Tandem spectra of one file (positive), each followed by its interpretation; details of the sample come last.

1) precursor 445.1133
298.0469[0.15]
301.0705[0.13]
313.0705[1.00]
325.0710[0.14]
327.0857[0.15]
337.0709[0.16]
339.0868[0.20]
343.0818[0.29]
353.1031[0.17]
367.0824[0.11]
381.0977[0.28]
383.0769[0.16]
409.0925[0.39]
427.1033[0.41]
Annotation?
Composition C22H21O10+; not identified further. Likely class: Flavonoids. RT = 9.0 min.
Fragment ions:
- 298.0469: C16H10O6+•
- 301.0705: C16H13O6+
- 313.0705: C17H13O6+
- 325.0710: C18H13O6+
- 327.0857: C18H15O6+
- 337.0709: C19H13O6+
- 339.0868: C19H15O6+
- 343.0818: C18H15O7+
- 353.1031: C20H17O6+
- 367.0824: C20H15O7+
- 381.0977: C21H17O7+
- 383.0769: C20H15O8+
- 409.0925: C22H17O8+
- 427.1033: C22H19O9+

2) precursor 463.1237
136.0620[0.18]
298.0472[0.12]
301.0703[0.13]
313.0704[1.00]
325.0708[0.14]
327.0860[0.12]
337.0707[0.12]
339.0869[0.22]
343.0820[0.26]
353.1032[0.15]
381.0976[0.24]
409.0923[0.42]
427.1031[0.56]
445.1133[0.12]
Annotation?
Composition C22H23O11+; not identified further. Likely class: Flavonoids. RT = 9.0 min.
Fragment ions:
- 298.0472: C16H10O6+•
- 301.0703: C16H13O6+
- 313.0704: C17H13O6+
- 325.0708: C18H13O6+
- 327.0860: C18H15O6+
- 337.0707: C19H13O6+
- 339.0869: C19H15O6+
- 343.0820: C18H15O7+
- 353.1032: C20H17O6+
- 381.0976: C21H17O7+
- 409.0923: C22H17O8+
- 427.1031: C22H19O9+
- 445.1133: C22H21O10+

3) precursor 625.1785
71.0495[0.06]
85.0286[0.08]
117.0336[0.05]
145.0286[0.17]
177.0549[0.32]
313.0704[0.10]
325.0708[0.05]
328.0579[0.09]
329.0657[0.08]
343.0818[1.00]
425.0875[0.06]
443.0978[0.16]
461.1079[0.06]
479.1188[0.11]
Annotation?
Composition C28H33O16+; not identified further. Likely class: Flavonoids. RT = 9.0 min.
Fragment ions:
- 71.0495: C4H7O+
- 85.0286: C4H5O2+
- 117.0336: C8H5O+
- 145.0286: C9H5O2+
- 177.0549: C10H9O3+
- 313.0704: C17H13O6+
- 325.0708: C18H13O6+
- 329.0657: C17H13O7+
- 343.0818: C18H15O7+
- 443.0978: C22H19O10+
- 461.1079: C22H21O11+
- 479.1188: C22H23O12+

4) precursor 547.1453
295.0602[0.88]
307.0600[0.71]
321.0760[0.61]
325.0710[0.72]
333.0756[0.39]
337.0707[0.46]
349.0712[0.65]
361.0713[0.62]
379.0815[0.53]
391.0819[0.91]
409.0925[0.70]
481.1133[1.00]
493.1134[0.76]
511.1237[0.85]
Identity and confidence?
Composition C26H27O13+; not identified further. Likely class: Flavonoids. RT = 9.0 min.
Fragment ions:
- 295.0602: C17H11O5+
- 307.0600: C18H11O5+
- 321.0760: C19H13O5+
- 325.0710: C18H13O6+
- 333.0756: C20H13O5+
- 337.0707: C19H13O6+
- 349.0712: C20H13O6+
- 379.0815: C21H15O7+
- 409.0925: C22H17O8+
- 481.1133: C25H21O10+
- 493.1134: C26H21O10+
- 511.1237: C26H23O11+
Possible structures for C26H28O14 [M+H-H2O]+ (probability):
- 0.15 Schaftoside, O=c1cc(-c2ccc(O)cc2)oc2c(C3OCC(O)C(O)C3O)c(O)c(C3OC(CO)C(O)C(O)C3O)c(O)c12
- 0.06 Isoschaftoside, O=c1cc(-c2ccc(O)cc2)oc2c(C3OC(CO)C(O)C(O)C3O)c(O)c(C3OCC(O)C(O)C3O)c(O)c12
- 0.04 Apigenin 6-C-glucoside 8-C-arabinoside, O=c1cc(-c2ccc(O)cc2)oc2c(C3OC(CO)C(O)C3O)c(O)c(C3OC(CO)C(O)C(O)C3O)c(O)c12
- 0.75 something else

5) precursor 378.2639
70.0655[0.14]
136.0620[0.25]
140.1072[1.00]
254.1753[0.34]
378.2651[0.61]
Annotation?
Composition C22H36NO4+; not identified further. RT = 9.0 min.
Fragment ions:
- 70.0655: C4H8N+
- 140.1072: C8H14NO+
- 254.1753: C14H24NO3+
- 378.2651: C22H36NO4+ precursor

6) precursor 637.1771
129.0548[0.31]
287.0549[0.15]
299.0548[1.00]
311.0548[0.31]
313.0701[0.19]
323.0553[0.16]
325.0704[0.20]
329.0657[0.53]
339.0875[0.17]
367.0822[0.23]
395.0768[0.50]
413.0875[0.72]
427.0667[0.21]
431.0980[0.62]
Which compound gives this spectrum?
Ion C29H33O16+, likely [M+H]+ of C29H32O16; structure open. Likely class: Flavonoids. RT = 9.0 min.
Fragment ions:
- 129.0548: C6H9O3+
- 287.0549: C15H11O6+
- 299.0548: C16H11O6+
- 311.0548: C17H11O6+
- 313.0701: C17H13O6+
- 323.0553: C18H11O6+
- 325.0704: C18H13O6+
- 329.0657: C17H13O7+
- 339.0875: C19H15O6+
- 367.0822: C20H15O7+
- 395.0768: C21H15O8+
- 413.0875: C21H17O9+
- 427.0667: C21H15O10+
- 431.0980: C21H19O10+

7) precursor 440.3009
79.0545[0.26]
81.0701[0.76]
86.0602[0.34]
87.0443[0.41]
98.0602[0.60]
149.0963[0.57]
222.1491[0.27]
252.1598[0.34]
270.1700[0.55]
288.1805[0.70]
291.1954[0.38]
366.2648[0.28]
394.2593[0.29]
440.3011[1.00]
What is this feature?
Composition C24H42NO6+; not identified further. RT = 9.0 min.
Fragment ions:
- 79.0545: C6H7+
- 81.0701: C6H9+
- 86.0602: C4H8NO+
- 87.0443: C4H7O2+
- 98.0602: C5H8NO+
- 149.0963: C10H13O+
- 222.1491: C13H20NO2+
- 252.1598: C14H22NO3+
- 270.1700: C14H24NO4+
- 288.1805: C14H26NO5+
- 291.1954: C18H27O3+
- 366.2648: C21H36NO4+
- 394.2593: C22H36NO5+
- 440.3011: C24H42NO6+ precursor

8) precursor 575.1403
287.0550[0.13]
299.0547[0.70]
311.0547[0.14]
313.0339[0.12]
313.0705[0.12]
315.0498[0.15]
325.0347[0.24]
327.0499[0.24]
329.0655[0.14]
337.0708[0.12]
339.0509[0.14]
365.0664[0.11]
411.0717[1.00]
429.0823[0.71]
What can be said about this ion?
Ion C27H27O14+, likely [M+H]+ of C27H26O14; structure open. Likely class: Flavonoids. RT = 9.0 min.
Fragment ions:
- 287.0550: C15H11O6+
- 299.0547: C16H11O6+
- 311.0547: C17H11O6+
- 313.0339: C16H9O7+
- 313.0705: C17H13O6+
- 315.0498: C16H11O7+
- 325.0347: C17H9O7+
- 327.0499: C17H11O7+
- 329.0655: C17H13O7+
- 337.0708: C19H13O6+
- 339.0509: C18H11O7+
- 365.0664: C20H13O7+
- 411.0717: C21H15O9+
- 429.0823: C21H17O10+

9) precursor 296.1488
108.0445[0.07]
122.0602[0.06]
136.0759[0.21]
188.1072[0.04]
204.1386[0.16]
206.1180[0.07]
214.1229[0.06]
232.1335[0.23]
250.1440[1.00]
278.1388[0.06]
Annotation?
Ion C15H22NO5+, likely [M+H]+ of C15H21NO5; structure open. RT = 9.0 min.
Fragment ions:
- 108.0445: C6H6NO+
- 122.0602: C7H8NO+
- 136.0759: C8H10NO+
- 188.1072: C12H14NO+
- 204.1386: C13H18NO+
- 206.1180: C12H16NO2+
- 214.1229: C14H16NO+
- 232.1335: C14H18NO2+
- 250.1440: C14H20NO3+
- 278.1388: C15H20NO4+

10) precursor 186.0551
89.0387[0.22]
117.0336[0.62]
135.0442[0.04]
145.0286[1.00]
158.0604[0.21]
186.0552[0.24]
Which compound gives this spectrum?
Composition C11H8NO2+; not identified further. RT = 9.1 min.
Fragment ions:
- 89.0387: C7H5+
- 117.0336: C8H5O+
- 145.0286: C9H5O2+
- 158.0604: C10H8NO+
- 186.0552: C11H8NO2+ precursor

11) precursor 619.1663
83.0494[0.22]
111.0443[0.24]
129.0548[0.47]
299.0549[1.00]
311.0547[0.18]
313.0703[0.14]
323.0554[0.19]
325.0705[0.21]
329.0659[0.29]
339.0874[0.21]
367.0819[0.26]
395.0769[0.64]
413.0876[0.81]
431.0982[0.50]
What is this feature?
Ion C29H31O15+, likely [M+H]+ of C29H30O15; structure open. Likely class: Flavonoids. RT = 9.1 min.
Fragment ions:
- 83.0494: C5H7O+
- 111.0443: C6H7O2+
- 129.0548: C6H9O3+
- 299.0549: C16H11O6+
- 311.0547: C17H11O6+
- 313.0703: C17H13O6+
- 323.0554: C18H11O6+
- 325.0705: C18H13O6+
- 329.0659: C17H13O7+
- 339.0874: C19H15O6+
- 367.0819: C20H15O7+
- 395.0769: C21H15O8+
- 413.0876: C21H17O9+
- 431.0982: C21H19O10+
Possible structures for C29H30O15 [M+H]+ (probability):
- 0.12 CC(=O)OC1C(O)C(C)OC(OC2C(=O)C(O)C(C)OC2c2c(O)cc3oc(-c4ccc(O)c(O)c4)cc(=O)c3c2O)C1O (in silico)
- 0.03 CC(=O)OC1C(C)OC(OC2C(=O)C(O)C(C)OC2c2c(O)cc3oc(-c4ccc(O)c(O)c4)cc(=O)c3c2O)C(O)C1O (in silico)
- 0.85 something else

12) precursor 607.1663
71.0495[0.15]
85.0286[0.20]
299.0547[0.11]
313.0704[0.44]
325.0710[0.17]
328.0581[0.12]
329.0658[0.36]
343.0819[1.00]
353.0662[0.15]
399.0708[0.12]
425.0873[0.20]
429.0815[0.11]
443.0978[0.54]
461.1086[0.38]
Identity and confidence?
Ion C28H31O15+, likely [M+H]+ of C28H30O15; structure open. RT = 9.1 min.
Fragment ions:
- 71.0495: C4H7O+
- 85.0286: C4H5O2+
- 299.0547: C16H11O6+
- 313.0704: C17H13O6+
- 325.0710: C18H13O6+
- 328.0581: C17H12O7+•
- 329.0658: C17H13O7+
- 343.0819: C18H15O7+
- 353.0662: C19H13O7+
- 399.0708: C20H15O9+
- 425.0873: C22H17O9+
- 429.0815: C21H17O10+
- 443.0978: C22H19O10+
- 461.1086: C22H21O11+

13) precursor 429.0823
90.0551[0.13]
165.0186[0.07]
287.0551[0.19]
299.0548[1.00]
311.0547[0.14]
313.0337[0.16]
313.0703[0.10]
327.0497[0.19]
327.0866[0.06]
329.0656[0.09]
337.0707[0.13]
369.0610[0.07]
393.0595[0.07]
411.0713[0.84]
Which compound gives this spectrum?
Composition C21H17O10+; not identified further. Likely class: Flavonoids. RT = 9.1 min.
Fragment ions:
- 165.0186: C8H5O4+
- 287.0551: C15H11O6+
- 299.0548: C16H11O6+
- 311.0547: C17H11O6+
- 313.0337: C16H9O7+
- 313.0703: C17H13O6+
- 327.0497: C17H11O7+
- 327.0866: C18H15O6+
- 329.0656: C17H13O7+
- 337.0707: C19H13O6+
- 369.0610: C19H13O8+
- 393.0595: C21H13O8+
- 411.0713: C21H15O9+

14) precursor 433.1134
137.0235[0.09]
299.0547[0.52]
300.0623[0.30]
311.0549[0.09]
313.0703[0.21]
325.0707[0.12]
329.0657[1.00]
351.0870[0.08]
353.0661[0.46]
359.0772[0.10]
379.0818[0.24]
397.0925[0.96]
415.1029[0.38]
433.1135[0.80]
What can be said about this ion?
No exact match. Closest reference: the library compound, O=C1c2c(O)cc(O)cc2OC(c2ccc(O)c(OC3OC(CO)C(O)C(O)C3O)c2)C1O ([M+H-H2O]+ 449.1078), shifted by -15.9949 (-O). Ion formula C21H21O10+. The scaffold is a hypothesis. RT = 9.1 min.
Fragment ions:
- 137.0235: C7H5O3+
- 299.0547: C16H11O6+
- 300.0623: C16H12O6+•
- 311.0549: C17H11O6+
- 313.0703: C17H13O6+
- 325.0707: C18H13O6+
- 329.0657: C17H13O7+
- 351.0870: C20H15O6+
- 353.0661: C19H13O7+
- 379.0818: C21H15O7+
- 397.0925: C21H17O8+
- 415.1029: C21H19O9+
- 433.1135: C21H21O10+ precursor

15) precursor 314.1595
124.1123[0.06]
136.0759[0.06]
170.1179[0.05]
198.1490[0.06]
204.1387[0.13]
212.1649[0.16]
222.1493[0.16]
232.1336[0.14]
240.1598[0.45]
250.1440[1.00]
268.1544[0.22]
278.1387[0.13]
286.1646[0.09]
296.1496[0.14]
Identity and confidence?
Ion C15H24NO6+, likely [M+H]+ of C15H23NO6; structure open. RT = 9.1 min.
Fragment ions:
- 124.1123: C8H14N+
- 136.0759: C8H10NO+
- 170.1179: C9H16NO2+
- 198.1490: C11H20NO2+
- 204.1387: C13H18NO+
- 212.1649: C12H22NO2+
- 222.1493: C13H20NO2+
- 232.1336: C14H18NO2+
- 240.1598: C13H22NO3+
- 250.1440: C14H20NO3+
- 268.1544: C14H22NO4+
- 278.1387: C15H20NO4+
- 286.1646: C14H24NO5+
- 296.1496: C15H22NO5+
Possible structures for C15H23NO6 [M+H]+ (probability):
- 0.45 CC(=CCCC(C)C(=O)O)C1CNC(C(=O)O)C1CC(=O)O
- 0.55 something else

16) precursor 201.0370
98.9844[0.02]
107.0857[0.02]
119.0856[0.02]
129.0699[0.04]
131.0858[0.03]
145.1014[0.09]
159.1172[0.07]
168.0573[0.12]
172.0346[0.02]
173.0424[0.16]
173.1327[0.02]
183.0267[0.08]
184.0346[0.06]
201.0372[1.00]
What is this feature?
Ion C12H9OS+, likely [M+H]+ of C12H8OS; structure open. RT = 9.1 min.
Fragment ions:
- 129.0699: C10H9+
- 168.0573: C12H8O+•
- 172.0346: C11H8S+•
- 173.0424: C11H9S+
- 183.0267: C12H7S+
- 184.0346: C12H8S+•
- 201.0372: C12H9OS+ precursor

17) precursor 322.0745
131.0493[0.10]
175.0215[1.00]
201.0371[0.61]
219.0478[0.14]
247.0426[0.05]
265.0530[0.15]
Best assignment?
Composition C15H16NO5S+; not identified further. RT = 9.1 min.
Fragment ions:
- 131.0493: C9H7O+
- 175.0215: C10H7OS+
- 201.0371: C12H9OS+
- 219.0478: C12H11O2S+
- 247.0426: C13H11O3S+
- 265.0530: C13H13O4S+

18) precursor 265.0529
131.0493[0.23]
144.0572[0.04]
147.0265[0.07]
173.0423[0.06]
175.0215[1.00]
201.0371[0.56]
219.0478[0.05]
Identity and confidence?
Composition C13H13O4S+; not identified further. Likely class: Naphthalenes. RT = 9.1 min.
Fragment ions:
- 131.0493: C9H7O+
- 147.0265: C9H7S+
- 173.0423: C11H9S+
- 175.0215: C10H7OS+
- 201.0371: C12H9OS+
- 219.0478: C12H11O2S+

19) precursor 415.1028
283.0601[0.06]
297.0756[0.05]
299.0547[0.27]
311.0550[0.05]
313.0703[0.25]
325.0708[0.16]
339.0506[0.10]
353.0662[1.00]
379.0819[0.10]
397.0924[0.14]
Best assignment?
Composition C21H19O9+; not identified further. Likely class: Flavonoids. RT = 9.1 min.
Fragment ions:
- 283.0601: C16H11O5+
- 297.0756: C17H13O5+
- 299.0547: C16H11O6+
- 311.0550: C17H11O6+
- 313.0703: C17H13O6+
- 325.0708: C18H13O6+
- 339.0506: C18H11O7+
- 353.0662: C19H13O7+
- 379.0819: C21H15O7+
- 397.0924: C21H17O8+

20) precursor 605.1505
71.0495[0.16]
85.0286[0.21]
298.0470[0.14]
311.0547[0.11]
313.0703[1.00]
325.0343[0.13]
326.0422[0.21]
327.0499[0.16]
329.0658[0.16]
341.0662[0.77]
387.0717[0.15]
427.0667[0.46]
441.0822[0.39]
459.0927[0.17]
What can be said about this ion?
Ion C28H29O15+, likely [M+H]+ of C28H28O15; structure open. Likely class: Flavonoids. RT = 9.1 min.
Fragment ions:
- 71.0495: C4H7O+
- 85.0286: C4H5O2+
- 298.0470: C16H10O6+•
- 311.0547: C17H11O6+
- 313.0703: C17H13O6+
- 325.0343: C17H9O7+
- 326.0422: C17H10O7+•
- 327.0499: C17H11O7+
- 329.0658: C17H13O7+
- 341.0662: C18H13O7+
- 387.0717: C19H15O9+
- 427.0667: C21H15O10+
- 441.0822: C22H17O10+
- 459.0927: C22H19O11+

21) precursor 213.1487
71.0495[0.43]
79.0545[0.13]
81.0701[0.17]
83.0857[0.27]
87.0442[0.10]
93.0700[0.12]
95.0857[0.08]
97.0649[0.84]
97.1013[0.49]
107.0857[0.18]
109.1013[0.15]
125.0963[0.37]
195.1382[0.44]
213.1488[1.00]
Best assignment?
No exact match. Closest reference: 12-Hydroxy lauric acid, O=C(O)CCCCCCCCCCCO ([M+H-2H2O]+ 181.1587), shifted by +31.9898 (+O2). Ion formula C12H21O3+. Treat the relationship as a lead only. RT = 9.1 min.
Fragment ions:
- 71.0495: C4H7O+
- 79.0545: C6H7+
- 81.0701: C6H9+
- 83.0857: C6H11+
- 87.0442: C4H7O2+
- 93.0700: C7H9+
- 95.0857: C7H11+
- 97.0649: C6H9O+
- 97.1013: C7H13+
- 107.0857: C8H11+
- 109.1013: C8H13+
- 125.0963: C8H13O+
- 195.1382: C12H19O2+
- 213.1488: C12H21O3+ precursor

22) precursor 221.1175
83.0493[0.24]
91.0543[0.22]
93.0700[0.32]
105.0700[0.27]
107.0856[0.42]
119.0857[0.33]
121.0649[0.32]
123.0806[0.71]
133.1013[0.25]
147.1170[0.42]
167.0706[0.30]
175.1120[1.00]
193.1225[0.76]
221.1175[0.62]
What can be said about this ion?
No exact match. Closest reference: 1,2-Dihydro-alpha-santonin, CC1=C2C3OC(=O)C(C)C3CCC2(C)CCC1=O ([M+H]+ 249.1485), shifted by -28.0313 (-C2H4). Likely C13H16O3, observed as [M+H]+. The scaffold is a hypothesis. RT = 9.2 min.
Fragment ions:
- 83.0493: C5H7O+
- 91.0543: C7H7+
- 93.0700: C7H9+
- 105.0700: C8H9+
- 107.0856: C8H11+
- 119.0857: C9H11+
- 121.0649: C8H9O+
- 123.0806: C8H11O+
- 133.1013: C10H13+
- 147.1170: C11H15+
- 175.1120: C12H15O+
- 193.1225: C12H17O2+
- 221.1175: C13H17O3+ precursor

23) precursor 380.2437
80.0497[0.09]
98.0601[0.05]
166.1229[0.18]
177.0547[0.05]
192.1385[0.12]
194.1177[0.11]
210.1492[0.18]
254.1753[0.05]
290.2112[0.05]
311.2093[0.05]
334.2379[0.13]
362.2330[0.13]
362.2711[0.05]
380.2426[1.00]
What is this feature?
Composition C21H34NO5+; not identified further. RT = 9.2 min.
Fragment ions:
- 80.0497: C5H6N+
- 98.0601: C5H8NO+
- 166.1229: C10H16NO+
- 177.0547: C10H9O3+
- 192.1385: C12H18NO+
- 194.1177: C11H16NO2+
- 210.1492: C12H20NO2+
- 254.1753: C14H24NO3+
- 290.2112: C18H28NO2+
- 311.2093: C17H29NO4+•
- 334.2379: C20H32NO3+
- 362.2330: C21H32NO4+
- 380.2426: C21H34NO5+ precursor

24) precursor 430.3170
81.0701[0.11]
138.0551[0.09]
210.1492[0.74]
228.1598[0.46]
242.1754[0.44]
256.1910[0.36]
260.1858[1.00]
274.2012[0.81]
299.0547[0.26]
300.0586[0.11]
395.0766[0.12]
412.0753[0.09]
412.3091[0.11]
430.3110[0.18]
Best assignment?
Formula C23H43NO6 ([M+H]+), rings plus double bonds: 3. No structure assigned. RT = 9.2 min.
Fragment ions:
- 81.0701: C6H9+
- 138.0551: C7H8NO2+
- 210.1492: C12H20NO2+
- 228.1598: C12H22NO3+
- 242.1754: C13H24NO3+
- 256.1910: C14H26NO3+
- 260.1858: C13H26NO4+
- 274.2012: C14H28NO4+

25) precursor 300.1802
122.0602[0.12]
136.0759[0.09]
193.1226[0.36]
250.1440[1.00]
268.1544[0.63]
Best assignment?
Tentative composition C15H26NO5+. RT = 9.2 min.
Fragment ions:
- 122.0602: C7H8NO+
- 136.0759: C8H10NO+
- 193.1226: C12H17O2+
- 250.1440: C14H20NO3+
- 268.1544: C14H22NO4+

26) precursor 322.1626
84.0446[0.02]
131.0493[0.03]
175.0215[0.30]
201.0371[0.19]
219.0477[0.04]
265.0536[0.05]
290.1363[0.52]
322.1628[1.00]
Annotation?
Composition C15H25NNaO5+; not identified further. RT = 9.2 min.
Fragment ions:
- 84.0446: C4H6NO+
- 131.0493: C9H7O+
- 290.1363: C14H21NNaO4+
- 322.1628: C15H25NNaO5+ precursor

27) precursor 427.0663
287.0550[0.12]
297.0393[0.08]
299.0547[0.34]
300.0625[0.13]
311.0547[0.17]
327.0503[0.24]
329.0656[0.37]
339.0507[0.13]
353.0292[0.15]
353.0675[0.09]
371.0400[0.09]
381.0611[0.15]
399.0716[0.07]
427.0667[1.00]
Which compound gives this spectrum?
Composition C21H15O10+; not identified further. RT = 9.2 min.
Fragment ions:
- 287.0550: C15H11O6+
- 297.0393: C16H9O6+
- 299.0547: C16H11O6+
- 300.0625: C16H12O6+•
- 311.0547: C17H11O6+
- 327.0503: C17H11O7+
- 329.0656: C17H13O7+
- 339.0507: C18H11O7+
- 353.0675: C19H13O7+
- 371.0400: C18H11O9+
- 381.0611: C20H13O8+
- 399.0716: C20H15O9+
- 427.0667: C21H15O10+ precursor

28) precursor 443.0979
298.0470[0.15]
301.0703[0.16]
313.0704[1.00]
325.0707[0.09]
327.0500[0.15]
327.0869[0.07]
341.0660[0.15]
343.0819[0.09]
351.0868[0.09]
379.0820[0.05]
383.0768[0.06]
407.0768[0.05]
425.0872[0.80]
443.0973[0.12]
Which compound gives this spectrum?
Composition C22H19O10+; not identified further. RT = 9.2 min.
Fragment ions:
- 298.0470: C16H10O6+•
- 301.0703: C16H13O6+
- 313.0704: C17H13O6+
- 325.0707: C18H13O6+
- 327.0500: C17H11O7+
- 327.0869: C18H15O6+
- 341.0660: C18H13O7+
- 343.0819: C18H15O7+
- 351.0868: C20H15O6+
- 379.0820: C21H15O7+
- 383.0768: C20H15O8+
- 407.0768: C22H15O8+
- 425.0872: C22H17O9+
- 443.0973: C22H19O10+ precursor

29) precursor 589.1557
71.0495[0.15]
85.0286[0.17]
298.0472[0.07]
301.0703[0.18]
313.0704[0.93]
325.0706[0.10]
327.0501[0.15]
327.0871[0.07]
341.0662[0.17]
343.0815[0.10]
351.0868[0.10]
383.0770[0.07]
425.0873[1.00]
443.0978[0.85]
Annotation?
Ion C28H29O14+, likely [M+H]+ of C28H28O14; structure open. RT = 9.2 min.
Fragment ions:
- 71.0495: C4H7O+
- 85.0286: C4H5O2+
- 301.0703: C16H13O6+
- 313.0704: C17H13O6+
- 325.0706: C18H13O6+
- 327.0501: C17H11O7+
- 327.0871: C18H15O6+
- 341.0662: C18H13O7+
- 343.0815: C18H15O7+
- 351.0868: C20H15O6+
- 383.0770: C20H15O8+
- 425.0873: C22H17O9+
- 443.0978: C22H19O10+

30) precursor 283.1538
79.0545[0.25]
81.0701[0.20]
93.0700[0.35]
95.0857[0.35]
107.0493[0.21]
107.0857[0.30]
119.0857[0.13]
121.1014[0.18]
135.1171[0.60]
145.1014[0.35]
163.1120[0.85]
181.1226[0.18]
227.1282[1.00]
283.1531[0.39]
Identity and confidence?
Composition C15H23O5+; not identified further. RT = 9.2 min.
Fragment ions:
- 79.0545: C6H7+
- 81.0701: C6H9+
- 93.0700: C7H9+
- 95.0857: C7H11+
- 107.0493: C7H7O+
- 107.0857: C8H11+
- 119.0857: C9H11+
- 121.1014: C9H13+
- 135.1171: C10H15+
- 145.1014: C11H13+
- 163.1120: C11H15O+
- 181.1226: C11H17O2+
- 227.1282: C12H19O4+
- 283.1531: C15H23O5+ precursor

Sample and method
Species named by the depositors: Solanum lycopersicum
Acquired on: Q Exactive
Preparation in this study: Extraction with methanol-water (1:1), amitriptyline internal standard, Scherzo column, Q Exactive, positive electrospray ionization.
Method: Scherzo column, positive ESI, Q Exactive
Extract: methanol-water (1:1)
Material: soil
Project: Tomato Endophyte Positive Mode
MassIVE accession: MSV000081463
